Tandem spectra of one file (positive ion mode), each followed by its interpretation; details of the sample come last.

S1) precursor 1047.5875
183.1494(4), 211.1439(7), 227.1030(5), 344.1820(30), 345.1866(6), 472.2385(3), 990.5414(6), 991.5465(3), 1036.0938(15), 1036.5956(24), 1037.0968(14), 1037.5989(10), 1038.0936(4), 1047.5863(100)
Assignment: No annotation. RT 7.4 min.

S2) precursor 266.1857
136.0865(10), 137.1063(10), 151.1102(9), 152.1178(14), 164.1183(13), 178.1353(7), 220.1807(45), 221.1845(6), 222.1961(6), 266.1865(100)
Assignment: Likely formula C14H23N3O2 ([M+H]+, ion C14H24N3O2+). Likely class: Carboxylic acids and derivatives. (p = 0.99). RT 7.4 min.
Annotated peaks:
m/z 266.1865 C14H24N3O2+ (precursor)
m/z 222.1961 C13H24N3+
m/z 220.1807 C13H22N3+
m/z 178.1353 C12H18O+•
m/z 164.1183 C9H14N3+
m/z 152.1178 C8H14N3+
m/z 151.1102 C8H13N3+•
m/z 136.0865 C7H10N3+

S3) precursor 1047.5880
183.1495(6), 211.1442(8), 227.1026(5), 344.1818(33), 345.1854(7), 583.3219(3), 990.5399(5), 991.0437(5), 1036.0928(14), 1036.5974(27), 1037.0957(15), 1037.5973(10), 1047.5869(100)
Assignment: No annotation. RT 7.4 min.

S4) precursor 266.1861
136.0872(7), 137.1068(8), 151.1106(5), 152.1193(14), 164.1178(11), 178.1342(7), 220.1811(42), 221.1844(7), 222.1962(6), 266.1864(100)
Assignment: Likely formula C14H23N3O2 ([M+H]+, ion C14H24N3O2+). Likely class: Carboxylic acids and derivatives. (p = 0.99). RT 7.4 min.
Annotated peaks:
m/z 266.1864 C14H24N3O2+ (precursor)
m/z 222.1962 C13H24N3+
m/z 220.1811 C13H22N3+
m/z 178.1342 C10H16N3+
m/z 164.1178 C9H14N3+
m/z 151.1106 C8H13N3+•
m/z 137.1068 C8H13N2+
m/z 136.0872 C7H10N3+

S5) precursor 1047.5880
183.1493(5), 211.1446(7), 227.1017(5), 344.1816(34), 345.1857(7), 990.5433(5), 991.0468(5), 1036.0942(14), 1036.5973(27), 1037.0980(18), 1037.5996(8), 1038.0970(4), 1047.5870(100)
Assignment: No annotation. RT 7.4 min.

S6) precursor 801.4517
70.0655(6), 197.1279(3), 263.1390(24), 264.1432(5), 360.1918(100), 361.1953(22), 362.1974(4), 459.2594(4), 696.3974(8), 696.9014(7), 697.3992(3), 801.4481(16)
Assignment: No confident match or formula. RT 7.5 min.

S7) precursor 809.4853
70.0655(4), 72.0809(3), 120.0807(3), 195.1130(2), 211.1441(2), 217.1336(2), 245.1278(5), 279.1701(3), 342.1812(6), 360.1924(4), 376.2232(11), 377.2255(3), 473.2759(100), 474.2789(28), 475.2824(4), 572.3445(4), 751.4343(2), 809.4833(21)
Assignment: No annotation. RT 7.6 min.

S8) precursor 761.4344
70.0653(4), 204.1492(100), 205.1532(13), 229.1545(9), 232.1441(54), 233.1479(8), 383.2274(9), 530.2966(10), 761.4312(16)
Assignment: Not annotated. RT 8.0 min.

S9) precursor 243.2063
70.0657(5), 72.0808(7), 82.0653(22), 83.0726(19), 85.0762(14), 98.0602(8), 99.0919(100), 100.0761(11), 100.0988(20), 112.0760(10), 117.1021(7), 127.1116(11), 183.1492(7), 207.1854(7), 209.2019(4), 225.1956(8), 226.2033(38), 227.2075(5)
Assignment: Best ion formula, uncertain: C13H27N2O2+. (p = 0.75). RT 8.2 min.
Annotated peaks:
m/z 225.1956 C13H25N2O+
m/z 207.1854 C13H23N2+
m/z 183.1492 C10H19N2O+
m/z 127.1116 C8H15O+
m/z 117.1021 C5H13N2O+
m/z 112.0760 C6H10NO+
m/z 100.0761 C5H10NO+
m/z 99.0919 C5H11N2+
m/z 98.0602 C5H8NO+
m/z 85.0762 C4H9N2+
m/z 82.0653 C5H8N+
m/z 72.0808 C4H10N+
m/z 70.0657 C4H8N+

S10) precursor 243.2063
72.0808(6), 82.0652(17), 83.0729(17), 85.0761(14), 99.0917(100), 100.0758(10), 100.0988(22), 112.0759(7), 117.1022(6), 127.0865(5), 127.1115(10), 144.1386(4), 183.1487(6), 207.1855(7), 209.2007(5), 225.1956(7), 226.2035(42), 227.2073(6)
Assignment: Best ion formula, uncertain: C13H27N2O2+. (p = 0.75). RT 8.3 min.
Annotated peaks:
m/z 225.1956 C13H25N2O+
m/z 207.1855 C13H23N2+
m/z 183.1487 C10H19N2O+
m/z 144.1386 C8H18NO+
m/z 127.1115 C8H15O+
m/z 127.0865 C6H11N2O+
m/z 117.1022 C5H13N2O+
m/z 112.0759 C6H10NO+
m/z 100.0758 C5H10NO+
m/z 99.0917 C5H11N2+
m/z 85.0761 C4H9N2+
m/z 82.0652 C5H8N+
m/z 72.0808 C4H10N+

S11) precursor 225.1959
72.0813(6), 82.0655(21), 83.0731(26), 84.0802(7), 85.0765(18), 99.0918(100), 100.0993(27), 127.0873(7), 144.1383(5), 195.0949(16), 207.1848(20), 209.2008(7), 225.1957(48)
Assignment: Composition C13H25N2O+; not identified further. (p = 0.98). RT 8.3 min.
Annotated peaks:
m/z 225.1957 C13H25N2O+ (precursor)
m/z 207.1848 C13H23N2+
m/z 144.1383 C8H18NO+
m/z 127.0873 C6H11N2O+
m/z 99.0918 C5H11N2+
m/z 85.0765 C4H9N2+
m/z 84.0802 C5H10N+
m/z 82.0655 C5H8N+
m/z 72.0813 C4H10N+

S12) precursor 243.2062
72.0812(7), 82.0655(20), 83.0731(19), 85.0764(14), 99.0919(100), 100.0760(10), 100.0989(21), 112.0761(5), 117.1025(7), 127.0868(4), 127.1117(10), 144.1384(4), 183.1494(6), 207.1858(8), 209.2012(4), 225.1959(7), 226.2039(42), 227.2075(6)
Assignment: Best ion formula, uncertain: C13H27N2O2+. (p = 0.75). RT 8.3 min.
Annotated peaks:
m/z 225.1959 C13H25N2O+
m/z 207.1858 C13H23N2+
m/z 183.1494 C10H19N2O+
m/z 144.1384 C8H18NO+
m/z 127.1117 C8H15O+
m/z 127.0868 C6H11N2O+
m/z 117.1025 C5H13N2O+
m/z 112.0761 C6H10NO+
m/z 100.0760 C5H10NO+
m/z 99.0919 C5H11N2+
m/z 85.0764 C4H9N2+
m/z 82.0655 C5H8N+
m/z 72.0812 C4H10N+

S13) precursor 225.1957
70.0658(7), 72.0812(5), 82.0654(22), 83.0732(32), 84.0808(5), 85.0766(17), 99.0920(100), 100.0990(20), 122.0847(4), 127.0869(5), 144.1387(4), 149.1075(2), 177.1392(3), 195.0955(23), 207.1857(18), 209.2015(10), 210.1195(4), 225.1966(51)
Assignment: Composition C13H25N2O+; not identified further. (p = 0.98). RT 8.3 min.
Annotated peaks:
m/z 225.1966 C13H25N2O+ (precursor)
m/z 207.1857 C13H23N2+
m/z 144.1387 C8H18NO+
m/z 127.0869 C6H11N2O+
m/z 99.0920 C5H11N2+
m/z 85.0766 C4H9N2+
m/z 84.0808 C5H10N+
m/z 82.0654 C5H8N+
m/z 72.0812 C4H10N+
m/z 70.0658 C4H8N+

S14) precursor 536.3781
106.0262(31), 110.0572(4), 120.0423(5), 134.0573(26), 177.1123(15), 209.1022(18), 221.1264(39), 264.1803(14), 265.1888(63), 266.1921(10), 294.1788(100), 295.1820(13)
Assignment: Unknown. RT 8.3 min.

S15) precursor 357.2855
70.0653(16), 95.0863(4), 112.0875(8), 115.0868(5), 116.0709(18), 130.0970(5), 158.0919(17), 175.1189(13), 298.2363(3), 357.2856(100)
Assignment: Formula C18H36N4O3, ion [M+H]+. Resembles Arg-C12:0 (CCCCCCCCCCCC(=O)NC(CCCN=C(N)N)C(=O)O) but not peak for peak; possibly an isomer. Chain, branch and double-bond positions are not determined. (Organic acids and derivatives > Carboxylic acids and derivatives). RT 8.4 min.
Annotated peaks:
m/z 357.2856 C18H37N4O3+ (precursor)
m/z 175.1189 C6H15N4O2+
m/z 158.0919 C6H12N3O2+
m/z 130.0970 C5H12N3O+
m/z 116.0709 C5H10NO2+
m/z 115.0868 C5H11N2O+
m/z 112.0875 C5H10N3+
m/z 95.0863 C7H11+
m/z 70.0653 C4H8N+

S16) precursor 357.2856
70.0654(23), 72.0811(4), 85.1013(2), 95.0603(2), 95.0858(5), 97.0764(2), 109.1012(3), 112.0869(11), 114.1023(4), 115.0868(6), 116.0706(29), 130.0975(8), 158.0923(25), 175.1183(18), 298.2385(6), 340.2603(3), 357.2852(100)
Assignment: [M+H]+, C18H36N4O3, N(CCCC(NC(=O)CCCCCCCCCCC)C(=O)O)=C(N)N, Arg-C12:0 [level 2] Chain, branch and double-bond positions are not determined. Belongs to Organic acids and derivatives > Carboxylic acids and derivatives. RT 8.4 min.
Annotated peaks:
m/z 357.2852 C18H37N4O3+ (precursor)
m/z 340.2603 C18H34N3O3+
m/z 298.2385 C17H32NO3+
m/z 175.1183 C6H15N4O2+
m/z 158.0923 C6H12N3O2+
m/z 130.0975 C5H12N3O+
m/z 116.0706 C5H10NO2+
m/z 115.0868 C5H11N2O+
m/z 114.1023 C5H12N3+
m/z 112.0869 C5H10N3+
m/z 109.1012 C8H13+
m/z 97.0764 C5H9N2+
m/z 95.0858 C7H11+
m/z 95.0603 C5H7N2+
m/z 85.1013 C6H13+
m/z 72.0811 C4H10N+
m/z 70.0654 C4H8N+

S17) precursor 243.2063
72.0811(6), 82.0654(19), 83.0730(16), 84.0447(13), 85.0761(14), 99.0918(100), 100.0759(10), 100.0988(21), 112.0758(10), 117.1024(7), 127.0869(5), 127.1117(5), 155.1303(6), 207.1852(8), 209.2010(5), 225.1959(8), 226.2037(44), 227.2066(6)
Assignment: Best ion formula, uncertain: C13H27N2O2+. (p = 0.75). RT 8.5 min.
Annotated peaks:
m/z 225.1959 C13H25N2O+
m/z 207.1852 C13H23N2+
m/z 127.1117 C8H15O+
m/z 127.0869 C6H11N2O+
m/z 117.1024 C5H13N2O+
m/z 112.0758 C6H10NO+
m/z 100.0759 C5H10NO+
m/z 99.0918 C5H11N2+
m/z 85.0761 C4H9N2+
m/z 84.0447 C4H6NO+
m/z 82.0654 C5H8N+
m/z 72.0811 C4H10N+

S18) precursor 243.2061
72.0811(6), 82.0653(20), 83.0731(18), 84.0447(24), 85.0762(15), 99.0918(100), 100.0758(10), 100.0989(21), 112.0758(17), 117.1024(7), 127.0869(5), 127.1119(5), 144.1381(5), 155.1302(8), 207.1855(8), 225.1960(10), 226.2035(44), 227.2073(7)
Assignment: Best ion formula, uncertain: C13H27N2O2+. (p = 0.75). RT 8.5 min.
Annotated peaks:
m/z 225.1960 C13H25N2O+
m/z 207.1855 C13H23N2+
m/z 144.1381 C8H18NO+
m/z 127.1119 C8H15O+
m/z 127.0869 C6H11N2O+
m/z 117.1024 C5H13N2O+
m/z 112.0758 C6H10NO+
m/z 100.0758 C5H10NO+
m/z 99.0918 C5H11N2+
m/z 85.0762 C4H9N2+
m/z 84.0447 C4H6NO+
m/z 82.0653 C5H8N+
m/z 72.0811 C4H10N+

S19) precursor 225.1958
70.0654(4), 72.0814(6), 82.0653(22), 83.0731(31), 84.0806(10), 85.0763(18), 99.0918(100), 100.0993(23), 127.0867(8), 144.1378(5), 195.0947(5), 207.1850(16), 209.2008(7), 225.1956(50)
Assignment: Composition C13H25N2O+; not identified further. (p = 0.98). RT 8.5 min.
Annotated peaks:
m/z 225.1956 C13H25N2O+ (precursor)
m/z 207.1850 C13H23N2+
m/z 144.1378 C8H18NO+
m/z 127.0867 C6H11N2O+
m/z 99.0918 C5H11N2+
m/z 85.0763 C4H9N2+
m/z 84.0806 C5H10N+
m/z 82.0653 C5H8N+
m/z 72.0814 C4H10N+

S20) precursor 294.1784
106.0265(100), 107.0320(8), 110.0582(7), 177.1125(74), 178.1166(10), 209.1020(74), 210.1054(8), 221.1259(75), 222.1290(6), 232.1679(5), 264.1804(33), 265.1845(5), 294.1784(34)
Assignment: No confident match or formula. RT 8.5 min.

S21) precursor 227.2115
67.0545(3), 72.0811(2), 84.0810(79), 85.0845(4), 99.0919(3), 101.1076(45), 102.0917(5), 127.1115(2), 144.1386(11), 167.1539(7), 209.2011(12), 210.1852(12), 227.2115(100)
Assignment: Level 3: related to the [M+H]+ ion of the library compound, CCCCCCCC(=O)NCCCCCN, with -H2 (-2.0157 Da). Likely C13H26N2O, observed as [M+H]+. Probably two fewer hydrogens (one more ring or double bond); the site is not known. Treat the relationship as a lead only. RT 8.6 min.
Annotated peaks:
m/z 227.2115 C13H27N2O+ (precursor)
m/z 210.1852 C13H24NO+
m/z 144.1386 C8H18NO+
m/z 127.1115 C8H15O+
m/z 101.1076 C5H13N2+
m/z 84.0810 C5H10N+
m/z 67.0545 C5H7+

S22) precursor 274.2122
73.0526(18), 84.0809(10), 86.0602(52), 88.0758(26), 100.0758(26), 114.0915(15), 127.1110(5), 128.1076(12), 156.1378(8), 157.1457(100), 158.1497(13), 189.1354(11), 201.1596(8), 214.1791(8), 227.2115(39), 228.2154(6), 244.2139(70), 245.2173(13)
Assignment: Level 2: Fragin | C13H27N3O3 | [M+H]+ | CCCCCCCC(=O)NCC(C(C)C)[N+]([O-])=NO. Compound class: Organonitrogen compounds. RT 8.6 min.
Annotated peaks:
m/z 214.1791 C12H24NO2+
m/z 201.1596 C10H21N2O2+
m/z 156.1378 C9H18NO+ from *CNC(=O)CCCCCCC
m/z 128.1076 C7H14NO+
m/z 127.1110 C8H15O+ from *C(=O)CCCCCCC
m/z 114.0915 C6H12NO+
m/z 100.0758 C5H10NO+
m/z 88.0758 C4H10NO+
m/z 86.0602 C4H8NO+
m/z 84.0809 C5H10N+

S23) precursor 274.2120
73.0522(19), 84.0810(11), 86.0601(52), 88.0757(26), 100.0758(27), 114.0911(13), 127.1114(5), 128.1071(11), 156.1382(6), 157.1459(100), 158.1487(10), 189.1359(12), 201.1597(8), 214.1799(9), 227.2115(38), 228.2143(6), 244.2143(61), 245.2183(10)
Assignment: C13H27N3O3, seen as [M+H]+. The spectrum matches Fragin, CCCCCCCC(=O)NCC(C(C)C)[N+]([O-])=NO (MSI level 2). Class: Organonitrogen compounds. RT 8.6 min.
Annotated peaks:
m/z 214.1799 C12H24NO2+
m/z 201.1597 C10H21N2O2+
m/z 156.1382 C9H18NO+ from *CNC(=O)CCCCCCC
m/z 128.1071 C7H14NO+
m/z 127.1114 C8H15O+ from *C(=O)CCCCCCC
m/z 114.0911 C6H12NO+
m/z 100.0758 C5H10NO+
m/z 88.0757 C4H10NO+
m/z 86.0601 C4H8NO+
m/z 84.0810 C5H10N+

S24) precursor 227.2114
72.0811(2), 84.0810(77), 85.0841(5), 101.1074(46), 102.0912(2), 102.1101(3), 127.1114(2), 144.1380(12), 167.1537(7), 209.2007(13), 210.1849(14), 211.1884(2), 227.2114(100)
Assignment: Level 3: related to the [M+H]+ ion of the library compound, CCCCCCCC(=O)NCCCCCN, with -H2 (-2.0157 Da). So [M+H]+ of C13H26N2O. Likely change: two fewer hydrogens (one more ring or double bond). Treat the relationship as a lead only. Possibly an in-source product of S22. RT 8.6 min.
Annotated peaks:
m/z 227.2114 C13H27N2O+ (precursor)
m/z 210.1849 C13H24NO+
m/z 144.1380 C8H18NO+
m/z 127.1114 C8H15O+
m/z 101.1074 C5H13N2+
m/z 84.0810 C5H10N+

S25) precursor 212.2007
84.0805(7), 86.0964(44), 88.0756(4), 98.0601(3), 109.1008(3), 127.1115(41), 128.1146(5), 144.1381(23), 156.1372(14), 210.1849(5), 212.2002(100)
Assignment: Likely formula C13H25NO ([M+H]+, ion C13H26NO+). (p = 0.94). RT 8.6 min.
Annotated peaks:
m/z 212.2002 C13H26NO+ (precursor)
m/z 144.1381 C8H18NO+
m/z 127.1115 C8H15O+
m/z 109.1008 C8H13+
m/z 98.0601 C5H8NO+
m/z 88.0756 C4H10NO+
m/z 86.0964 C5H12N+
m/z 84.0805 C5H10N+
Structure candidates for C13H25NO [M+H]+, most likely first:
C=CCCCNC(=O)CCCCCCC (in silico) 0.12
1-(2-methylpyrrolidin-1-yl)octan-1-one, CCCCCCCC(=O)N1CCCC1C 0.04
not listed 0.84

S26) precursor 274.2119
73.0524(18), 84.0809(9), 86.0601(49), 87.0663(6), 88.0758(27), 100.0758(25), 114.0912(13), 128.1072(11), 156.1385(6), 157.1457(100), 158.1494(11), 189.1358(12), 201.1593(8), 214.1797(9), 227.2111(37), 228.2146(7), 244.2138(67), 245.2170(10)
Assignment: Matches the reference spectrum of Fragin. Formula C13H27N3O3, ion [M+H]+, structure CCCCCCCC(=O)NCC(C(C)C)[N+]([O-])=NO. Belongs to Organonitrogen compounds. RT 8.7 min.
Annotated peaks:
m/z 214.1797 C12H24NO2+
m/z 201.1593 C10H21N2O2+
m/z 156.1385 C9H18NO+ from *CNC(=O)CCCCCCC
m/z 128.1072 C7H14NO+
m/z 114.0912 C6H12NO+
m/z 100.0758 C5H10NO+
m/z 88.0758 C4H10NO+
m/z 86.0601 C4H8NO+
m/z 84.0809 C5H10N+

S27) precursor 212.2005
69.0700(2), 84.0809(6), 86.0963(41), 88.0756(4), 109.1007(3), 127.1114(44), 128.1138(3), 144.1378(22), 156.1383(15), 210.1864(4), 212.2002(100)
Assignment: Likely formula C13H25NO ([M+H]+, ion C13H26NO+). (p = 0.94). RT 8.7 min.
Annotated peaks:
m/z 212.2002 C13H26NO+ (precursor)
m/z 156.1383 C9H18NO+
m/z 144.1378 C8H18NO+
m/z 127.1114 C8H15O+
m/z 109.1007 C8H13+
m/z 88.0756 C4H10NO+
m/z 86.0963 C5H12N+
m/z 84.0809 C5H10N+
m/z 69.0700 C5H9+
Structure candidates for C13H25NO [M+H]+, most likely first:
C=CCCCNC(=O)CCCCCCC (in silico) 0.12
1-(2-methylpyrrolidin-1-yl)octan-1-one, CCCCCCCC(=O)N1CCCC1C 0.04
not listed 0.84

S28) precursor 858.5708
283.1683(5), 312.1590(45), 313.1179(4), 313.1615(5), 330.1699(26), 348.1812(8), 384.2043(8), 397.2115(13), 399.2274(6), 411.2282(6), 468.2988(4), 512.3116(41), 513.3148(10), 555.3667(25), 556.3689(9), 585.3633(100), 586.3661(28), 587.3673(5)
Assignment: No annotation. RT 8.7 min.

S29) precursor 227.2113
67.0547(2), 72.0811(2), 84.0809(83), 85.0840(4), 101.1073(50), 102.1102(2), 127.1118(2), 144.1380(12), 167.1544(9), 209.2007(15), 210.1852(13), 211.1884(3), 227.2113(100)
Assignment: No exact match. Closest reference: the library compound, CCCCCCCC(=O)NCCCCCN ([M+H]+ 229.2274), shifted by -2.0157 (-H2). Likely C13H26N2O, observed as [M+H]+. Probably two fewer hydrogens (one more ring or double bond); the site is not known. The scaffold is a hypothesis. RT 8.9 min.
Annotated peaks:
m/z 227.2113 C13H27N2O+ (precursor)
m/z 210.1852 C13H24NO+
m/z 144.1380 C8H18NO+
m/z 127.1118 C8H15O+
m/z 101.1073 C5H13N2+
m/z 84.0809 C5H10N+
m/z 67.0547 C5H7+

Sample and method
Source: Burkholderia
Mass spectrometer: impact
Preparation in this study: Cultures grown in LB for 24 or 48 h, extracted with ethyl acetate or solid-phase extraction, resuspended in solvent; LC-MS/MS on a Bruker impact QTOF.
Sample metadata: medium: LB; extract: solid-phase extraction; strain: Burkholderia cenocepacia K56-2; time: 48 h
Dataset: Burkholderia trimethoprim LB
